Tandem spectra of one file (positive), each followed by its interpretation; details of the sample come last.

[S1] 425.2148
121.063 <133> [C6H10NaO+]  123.041 <469> [C5H8NaO2+]  177.089 <176> [C9H14NaO2+]  179.069 <355> [C8H12NaO3+]  179.106 <134> [C11H15O2+]  181.083 <261> [C8H14NaO3+]  193.082 <248>  195.099 <401> [C9H16NaO3+]  197.076 <103>  209.077 <126> [C9H14NaO4+]  223.094 <143> [C10H16NaO4+]  235.130 <329> [C12H20NaO3+ loss of C8H14O5]  237.109 <999> [C11H18NaO4+ loss of C9H16O4]  251.124 <280> [C12H20NaO4+ loss of C8H14O4]  253.139 <135>  293.139 <198>  295.151 <404> [C14H24NaO5+ loss of C6H10O3]  311.144 <115>  365.192 <166> [C18H30NaO6+ loss of C2H4O2]  423.204 <150>  423.233 <224>  425.210 <226>
Likely formula C20H34O8 ([M+Na]+, ion C20H34NaO8+). tR 614 s.

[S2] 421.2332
81.069 <36>  137.099 <57>  146.982 <381> [C2H5NaO4P+]  147.114 <46>  189.128 <46> [C13H17O+]  203.044 <112> [C6H13NaO4P+]  221.056 <394> [C6H15NaO5P+]  237.107 <50>  256.192 <40>  321.144 <608> [C12H27NaO6P+ loss of C6H12O]  322.144 <51>  419.184 <206>  421.232 <999> [C18H39NaO7P+ (precursor)]
Likely formula C18H39O7P ([M+Na]+, ion C18H39NaO7P+). Class: Organic phosphoric acids and derivatives. tR 402 s.
Chance of each structure for C18H39O7P [M+Na]+: 0.17 Tri(butoxyethyl)phosphate, CCCCOCCOP(=O)(OCCOCCCC)OCCOCCCC | 0.83 none of these

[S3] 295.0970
121.028 <110> [C7H5O2+ loss of C11H10O2]  145.066 <69> [C10H9O+ loss of C8H6O3]  173.060 <75> [C11H9O2+ loss of C7H6O2]  191.088 <60>  211.074 <393>  212.078 <61>  219.081 <111> [C16H11O+ loss of C2H4O3]  220.085 <57>  225.090 <69> [C15H13O2+ loss of C3H2O2]  231.081 <54> [C17H11O+ loss of CH2O2 + H2O]  235.073 <54>  237.089 <110>  247.075 <999> [C17H11O2+ loss of CH4O2]  248.077 <200>  249.086 <65>  253.085 <192> [C16H13O3+ loss of C2H2O]  265.085 <60> [C17H13O3+ loss of CH2O]  267.101 <122> [C17H15O3+ loss of CO]  275.069 <137>  276.074 <68>  277.083 <234>  293.079 <88>
The ion is C18H15O4+. This ion alone may not settle the call. tR 209 s.

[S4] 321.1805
83.086 <273> [C6H11+]  84.089 <77>  108.080 <718> [C7H10N+]  109.085 <82>  126.091 <415> [C7H12NO+ loss of C10H13NO3]  134.097 <92> [C9H12N+ loss of C8H13NO4]  136.075 <619> [C8H10NO+ loss of C9H15NO3]  137.080 <83>  150.092 <999> [C9H12NO+ loss of C8H13NO3]  151.094 <133>  168.101 <750> [C9H14NO2+ loss of C8H11NO2]  169.103 <63>  178.085 <369> [C10H12NO2+ loss of C7H13NO2]  196.098 <133> [C10H14NO3+ loss of C7H11NO]  229.085 <51> [C14H13O3+ loss of C3H12N2O]  241.074 <110>  242.076 <53>  259.086 <201>  265.106 <55>  275.177 <88>  277.096 <94>  303.172 <67>
Likely formula C17H24N2O4 ([M+H]+, ion C17H25N2O4+). tR 240 s.

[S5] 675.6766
97.101 <75> [C7H13+]  111.081 <34>  111.117 <48> [C8H15+]  114.091 <58> [C6H12NO+]  121.100 <36>  125.097 <39>  128.106 <40>  135.116 <82> [C10H15+]  149.133 <67> [C11H17+]  156.138 <42> [C9H18NO+]  163.148 <59> [C12H19+]  184.171 <35>  198.185 <46> [C12H24NO+]  226.218 <34>  254.247 <34>  282.280 <33>  303.304 <181> [C22H39+]  321.315 <292> [C22H41O+]  322.319 <72>  338.341 <999> [C22H44NO+]  339.344 <218>  340.347 <35>
The ion is C44H87N2O2+. Class: Fatty Acyls. tR 549 s.

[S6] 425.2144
123.042 <321> [C5H8NaO2+]  137.055 <124>  177.087 <205>  179.067 <316> [C8H12NaO3+]  179.105 <151> [C9H16NaO2+]  181.086 <249> [C10H13O3+]  193.084 <175> [C9H14NaO3+]  195.099 <379> [C9H16NaO3+]  197.082 <114>  209.080 <195> [C11H13O4+]  223.096 <162> [C12H15O4+]  235.131 <336> [C12H20NaO3+ loss of C8H14O5]  237.109 <999> [C11H18NaO4+ loss of C9H16O4]  238.111 <117>  253.141 <131> [C12H22NaO4+ loss of C8H12O4]  267.123 <118> [C14H19O5+ loss of C6H15NaO3]  295.152 <455>  349.161 <104> [C17H26NaO6+ loss of C3H8O2]  351.178 <98> [C17H28NaO6+ loss of C3H6O2]  365.194 <110> [C18H30NaO6+ loss of C2H4O2]  423.233 <258>  425.215 <249> [C20H34NaO8+ (precursor)]
Likely formula C20H34O8 ([M+Na]+, ion C20H34NaO8+). tR 709 s.

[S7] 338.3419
69.070 <540> [C5H9+]  81.070 <414> [C6H9+]  83.086 <902> [C6H11+]  93.070 <406> [C7H9+]  95.085 <642> [C7H11+]  97.065 <529> [C6H9O+]  97.101 <999> [C7H13+]  100.076 <591> [C5H10NO+]  107.085 <700> [C8H11+]  109.101 <582> [C8H13+]  111.080 <455> [C7H11O+]  114.091 <484> [C6H12NO+]  121.101 <592> [C9H13+]  125.096 <413> [C8H13O+]  128.107 <374> [C7H14NO+]  135.117 <931> [C10H15+]  139.111 <426> [C9H15O+ loss of C13H29N]  149.133 <848> [C11H17+ loss of C11H27NO]  163.149 <353> [C12H19+ loss of C10H25NO]  303.305 <451> [C22H39+ loss of H2O + NH3]  321.315 <429> [C22H41O+ loss of NH3]  338.342 <730> [C22H44NO+ (precursor)]
The ion is C22H44NO+. Class: Fatty Acyls. tR 546 s.

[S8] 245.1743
81.071 <171> [C6H9+ loss of C7H16O4]  91.054 <101> [C7H7+ loss of C6H18O4]  93.071 <260>  95.084 <161>  105.070 <84> [C8H9+ loss of C5H16O4]  107.085 <997> [C8H11+ loss of C5H14O4]  109.101 <190> [C8H13+ loss of C5H12O4]  111.080 <67> [C7H11O+ loss of C6H14O3]  119.086 <123> [C9H11+ loss of C4H14O4]  121.101 <627> [C9H13+ loss of C4H12O4]  123.115 <71>  125.094 <62>  131.084 <83>  135.117 <147> [C10H15+ loss of C3H10O4]  139.076 <95>  149.095 <96>  153.089 <76>  161.133 <100> [C12H17+ loss of CH8O4]  163.148 <999> [C12H19+ loss of CH6O4]  164.153 <77>  167.107 <64> [C10H15O2+ loss of C3H10O2]  209.153 <90> [C13H21O2+ loss of 2 H2O]
Likely formula C13H24O4 ([M+H]+, ion C13H25O4+). Class: Prenol lipids. tR 193 s.

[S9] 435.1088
95.050 <48>  107.049 <517> [C7H7O+]  124.040 <62>  146.081 <49>  147.082 <48>  291.068 <48>  297.038 <46>  302.148 <48>  311.057 <261>  323.055 <639>  324.059 <114>  356.070 <61>  371.099 <65>  375.088 <74>  399.088 <544>  400.090 <113>  402.073 <198>  403.079 <107>  417.096 <999> [C18H10FN10O2+ loss of H2O]  418.097 <173>  433.247 <72>  435.108 <177> [C18H12FN10O3+ (precursor)]
Level 4: C18H12FN10O3+. tR 245 s.

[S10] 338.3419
69.070 <323> [C5H9+]  81.071 <356>  83.086 <696> [C6H11+]  93.070 <357> [C7H9+]  95.085 <597> [C7H11+]  97.066 <476>  97.102 <999> [C7H13+]  100.076 <494> [C5H10NO+]  107.085 <279> [C8H11+]  109.101 <550> [C8H13+]  111.081 <454> [C7H11O+]  114.092 <513> [C6H12NO+]  121.101 <385> [C9H13+]  125.096 <281> [C8H13O+]  128.106 <260> [C7H14NO+]  135.117 <723> [C10H15+]  139.112 <314> [C9H15O+ loss of C13H29N]  149.132 <474> [C11H17+ loss of C11H27NO]  163.148 <313> [C12H19+ loss of C10H25NO]  303.305 <342> [C22H39+ loss of H2O + NH3]  321.315 <327> [C22H41O+ loss of NH3]  338.344 <501> [C22H44NO+ (precursor)]
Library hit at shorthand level: FA 22:1 amide | C22H43NO | [M+H]+. (fatty acid amide). tR 578 s.

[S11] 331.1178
107.049 <92> [C7H7O+]  145.065 <67> [C10H9O+ loss of C8H10O5]  173.060 <104> [C11H9O2+ loss of C7H10O4]  179.085 <67> [C14H11+ loss of C4H8O6]  197.096 <68> [C14H13O+ loss of C4H6O5]  207.081 <177> [C15H11O+ loss of C3H8O5]  210.068 <105> [C14H10O2+•]  211.074 <41>  221.096 <370> [C16H13O+ loss of C2H6O5]  222.099 <61>  225.091 <583> [C15H13O2+ loss of C3H6O4]  226.095 <104>  239.107 <87> [C16H15O2+ loss of C2H4O4]  249.091 <539> [C17H13O2+ loss of CH6O4]  250.094 <104>  253.086 <105> [C16H13O3+ loss of C2H6O3]  267.102 <999> [C17H15O3+ loss of CH2O2 + H2O]  268.104 <180>  271.096 <70> [C16H15O4+ loss of C2H4O2]  277.086 <166> [C18H13O3+ loss of 3 H2O]  295.096 <281> [C18H15O4+ loss of 2 H2O]  296.101 <49>
Likely formula C18H18O6 ([M+H]+, ion C18H19O6+). tR 224 s.

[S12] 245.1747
79.055 <94> [C6H7+ loss of C7H18O4]  81.070 <125> [C6H9+ loss of C7H16O4]  91.055 <153> [C7H7+ loss of C6H18O4]  93.070 <385> [C7H9+ loss of C6H16O4]  95.086 <193> [C7H11+ loss of C6H14O4]  105.070 <147> [C8H9+ loss of C5H16O4]  107.085 <999> [C8H11+ loss of C5H14O4]  108.089 <72>  109.101 <224> [C8H13+ loss of C5H12O4]  111.080 <95> [C7H11O+ loss of C6H14O3]  119.086 <112> [C9H11+ loss of C4H14O4]  121.101 <566> [C9H13+ loss of C4H12O4]  123.117 <77> [C9H15+ loss of C4H10O4]  125.059 <55> [C7H9O2+ loss of C6H16O2]  125.096 <83> [C8H13O+ loss of C5H12O3]  135.117 <154> [C10H15+ loss of C3H10O4]  139.075 <134>  153.090 <105>  163.148 <770> [C12H19+ loss of CH6O4]  164.152 <75>  173.133 <59>  191.143 <72> [C13H19O+ loss of 3 H2O]
Likely formula C13H24O4 ([M+H]+, ion C13H25O4+). Class: Prenol lipids. tR 197 s.

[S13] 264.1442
86.097 <72> [C5H12N+ loss of C6H10O6]  87.032 <101>  94.065 <29>  96.045 <30>  98.096 <65> [C6H12N+ loss of C5H10O6]  122.061 <52>  126.053 <50>  128.107 <114> [C7H14NO+ loss of C4H8O5]  131.058 <251>  144.065 <53> [C6H10NO3+ loss of C5H12O3]  149.043 <31>  150.055 <347> [C8H8NO2+ loss of C3H14O4]  152.057 <66>  166.072 <189> [C5H12NO5+ loss of C6H10O]  182.118 <221> [C10H16NO2+ loss of CH6O4]  183.122 <51>  190.069 <42>  200.128 <999> [C10H18NO3+ loss of CH2O2 + H2O]  201.131 <123>  218.138 <60> [C10H20NO4+ loss of CH2O2]  228.124 <163>  246.134 <98> [C11H20NO5+ loss of H2O]
Likely formula C11H21NO6 ([M+H]+, ion C11H22NO6+). Class: Carboxylic acids and derivatives. tR 24 s.
Chance of each structure for C11H21NO6 [M+H]+: 0.12 CC(C)CC(NCC(=O)C(O)C(O)CO)C(=O)O | 0.11 CC(C)CC(NCC1(O)OCC(O)C1O)C(=O)O (in silico) | 0.77 none of these

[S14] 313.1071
107.049 <90> [C7H7O+]  145.064 <64> [C10H9O+ loss of C8H8O4]  173.059 <153> [C11H9O2+ loss of C7H8O3]  179.086 <112> [C14H11+ loss of C4H6O5]  197.096 <100> [C14H13O+ loss of C4H4O4]  203.085 <47> [C16H11+ loss of C2H6O5]  207.080 <203> [C15H11O+ loss of C3H6O4]  210.068 <131> [C14H10O2+•]  211.074 <74>  221.096 <393> [C16H13O+ loss of C2H4O4]  222.099 <58>  225.091 <559> [C15H13O2+ loss of C3H4O3]  226.094 <84>  239.106 <84> [C16H15O2+ loss of C2H2O3]  249.091 <677> [C17H13O2+ loss of CH2O2 + H2O]  250.094 <139>  253.086 <135> [C16H13O3+ loss of C2H4O2]  267.101 <999> [C17H15O3+ loss of CH2O2]  268.105 <182>  271.096 <59> [C16H15O4+ loss of C2H2O]  277.086 <231> [C18H13O3+ loss of 2 H2O]  295.096 <297> [C18H15O4+ loss of H2O]
The ion is C18H17O5+. tR 222 s.

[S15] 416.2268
81.072 <53>  84.080 <59>  99.044 <101> [C5H7O2+]  102.089 <44>  115.038 <70> [C5H7O3+]  123.116 <195> [C9H15+]  145.049 <71> [C6H9O4+]  159.065 <518> [C7H11O4+]  163.109 <47>  202.107 <193> [C9H16NO4+]  203.110 <54>  205.015 <38>  216.122 <999> [C10H18NO4+]  217.109 <69>  217.128 <90>  235.028 <39>  241.085 <36>  242.135 <56>  283.098 <37>  290.139 <95>  312.072 <40>  416.230 <164> [C20H34NO8+ (precursor)]
Likely formula C20H33NO8 ([M+H]+, ion C20H34NO8+). tR 181 s.

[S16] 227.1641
79.056 <168>  81.070 <155> [C6H9+ loss of C7H14O3]  91.055 <230> [C7H7+ loss of C6H16O3]  93.070 <483> [C7H9+ loss of C6H14O3]  95.086 <356> [C7H11+ loss of C6H12O3]  105.070 <184> [C8H9+ loss of C5H14O3]  107.085 <999> [C8H11+ loss of C5H12O3]  109.102 <183> [C8H13+ loss of C5H10O3]  115.056 <95>  119.084 <91>  121.101 <383> [C9H13+ loss of C4H10O3]  122.101 <87>  123.117 <89> [C9H15+ loss of C4H8O3]  125.061 <65>  125.096 <142> [C8H13O+ loss of C5H10O2]  135.077 <80>  135.115 <202>  139.110 <76>  149.093 <76>  153.090 <96> [C9H13O2+ loss of C4H10O]  163.148 <664> [C12H19+ loss of CH2O2 + H2O]  164.152 <92>
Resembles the [M+H]+ spectrum of gamma-Dodecalactone (CCCCCCCCC1CCC(=O)O1, m/z 199.1693); the precursor differs by +CO. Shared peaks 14, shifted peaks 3. That gives C13H22O3 ([M+H]+). The scaffold is a hypothesis. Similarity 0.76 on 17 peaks. tR 197 s.

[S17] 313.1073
107.049 <96> [C7H7O+]  145.065 <75> [C10H9O+ loss of C8H8O4]  173.059 <170> [C11H9O2+ loss of C7H8O3]  179.085 <97> [C14H11+ loss of C4H6O5]  197.096 <108> [C14H13O+ loss of C4H4O4]  207.081 <268> [C15H11O+ loss of C3H6O4]  210.068 <163> [C14H10O2+•]  211.074 <58>  221.096 <473> [C16H13O+ loss of C2H4O4]  222.100 <86>  225.091 <596> [C15H13O2+ loss of C3H4O3]  226.095 <80>  239.107 <98> [C16H15O2+ loss of C2H2O3]  249.091 <681> [C17H13O2+ loss of CH2O2 + H2O]  250.095 <125>  253.086 <127> [C16H13O3+ loss of C2H4O2]  267.101 <999> [C17H15O3+ loss of CH2O2]  268.107 <185>  271.096 <67> [C16H15O4+ loss of C2H2O]  277.086 <252> [C18H13O3+ loss of 2 H2O]  278.091 <50>  295.096 <248> [C18H15O4+ loss of H2O]
The ion is C18H17O5+. tR 223 s.

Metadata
Organism or sample type: Ceratotherium simum simum
MS platform: maXis
Preparation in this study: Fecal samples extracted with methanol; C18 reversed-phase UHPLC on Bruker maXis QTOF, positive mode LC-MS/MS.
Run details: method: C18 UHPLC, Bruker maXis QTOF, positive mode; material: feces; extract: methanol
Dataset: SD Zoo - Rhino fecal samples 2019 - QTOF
